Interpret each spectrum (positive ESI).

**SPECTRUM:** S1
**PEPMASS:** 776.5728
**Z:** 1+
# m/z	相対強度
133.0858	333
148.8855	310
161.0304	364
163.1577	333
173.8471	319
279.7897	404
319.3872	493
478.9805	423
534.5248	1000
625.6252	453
No confident match or formula. Observed at 11.5 min.

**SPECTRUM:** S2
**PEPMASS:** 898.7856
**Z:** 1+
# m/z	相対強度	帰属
93.0697	39
95.0854	94	C7H11+
109.1011	53	C8H13+
121.1012	37
135.1167	41	C10H15+
263.2371	60	C18H31O+
599.5045	683	C39H67O4+
601.5199	1000	C39H69O4+
603.5360	76	C39H71O4+
881.7613	103
Level 3: TG 54:5 | C57H100O6 | [M+NH4]+. Sum composition; the individual chains are not resolved. Observed at 13.6 min.

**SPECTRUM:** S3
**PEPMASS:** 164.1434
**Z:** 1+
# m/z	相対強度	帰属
62.0632	10
71.0528	10
120.0808	31	C8H10N+ (C3H8 lost)
121.0886	131	C8H11N+•
122.0965	20	C8H12N+ (C3H6 lost)
134.0965	156	C9H12N+ (C2H6 lost)
135.1043	131	C9H13N+•
148.1120	26	C10H14N+ (CH4 lost)
149.1200	121	C10H15N+•
164.1435	1000	C11H18N+ (precursor)
C11H18N+; most likely C11H17N as [M+H]+. No structure assigned. Observed at 14.9 min.

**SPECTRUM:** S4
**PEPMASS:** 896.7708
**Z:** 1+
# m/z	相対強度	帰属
95.0854	212	C7H11+
133.0561	163
185.0955	148	C13H13O+
210.7688	147
259.1114	158	C19H15O+
276.3254	149
495.9326	180
551.5032	1000	C35H67O4+
623.5023	542	C41H67O4+
806.5158	203
Level 3: TG 54:6 | C57H98O6 | [M+NH4]+. Sum composition; the individual chains are not resolved. Observed at 16.6 min.

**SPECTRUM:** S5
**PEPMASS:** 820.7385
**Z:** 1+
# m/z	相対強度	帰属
95.0853	151	C7H11+
245.7331	136
250.8618	143
259.7387	146
348.6770	175
521.4595	223
523.4719	642	C33H63O4+
547.4716	1000	C35H63O4+
549.4879	632	C35H65O4+
575.5027	724	C37H67O4+
triacylglycerol; TG 48:2; C51H94O6; [M+NH4]+. Observed at 14.0 min.

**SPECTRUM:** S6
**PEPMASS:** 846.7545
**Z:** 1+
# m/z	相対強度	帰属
95.0853	167	C7H11+
109.1012	122	C8H13+
121.1014	69	C9H13+
263.2358	70	C18H31O+
547.4724	309	C35H63O4+
549.4878	843	C35H65O4+
573.4395	75
573.4880	1000	C37H65O4+
575.5035	938	C37H67O4+
601.5190	336	C39H69O4+
[M+NH4]+ of TG 50:3, C53H96O6 (rule-based lipid annotation). Sum composition; the individual chains are not resolved. Observed at 14.6 min.

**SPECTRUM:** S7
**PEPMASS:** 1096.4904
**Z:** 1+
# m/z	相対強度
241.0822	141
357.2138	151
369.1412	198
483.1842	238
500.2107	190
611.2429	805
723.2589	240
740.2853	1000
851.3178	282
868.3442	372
No annotation. Observed at 2.1 min.

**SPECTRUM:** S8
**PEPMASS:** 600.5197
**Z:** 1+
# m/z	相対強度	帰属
80.9464	290
209.1935	275
301.0715	299
319.9718	297
327.2526	1000	C19H35O4+
355.2841	849	C21H39O4+
383.3151	534	C23H43O4+
467.4092	344	C29H55O4+ (C6H15NO2 lost)
486.7624	297
495.4403	853	C31H59O4+ (C4H11NO2 lost)
Level 3: TG 32:0 | C35H66O6 | [M+NH4]+. Only the total of carbons and double bonds is known. Observed at 18.7 min.

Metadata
Source: Bifidobacterium longum
Instrument: Orbitrap Fusion Lumos
Study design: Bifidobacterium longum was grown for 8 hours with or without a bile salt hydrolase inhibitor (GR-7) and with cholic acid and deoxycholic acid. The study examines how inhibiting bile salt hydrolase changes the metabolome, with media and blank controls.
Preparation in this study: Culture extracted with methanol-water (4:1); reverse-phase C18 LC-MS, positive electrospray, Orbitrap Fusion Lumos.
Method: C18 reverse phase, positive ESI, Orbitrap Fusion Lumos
Treatment: cholic acid and deoxycholic acid without GR-7
Material: culture
Extract: methanol-water (4:1)
Time: 8 hours
Study: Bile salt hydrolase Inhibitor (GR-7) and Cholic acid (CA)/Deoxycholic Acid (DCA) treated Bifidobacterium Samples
Tags: Bifidobacterium, Bile Acids, GR-7
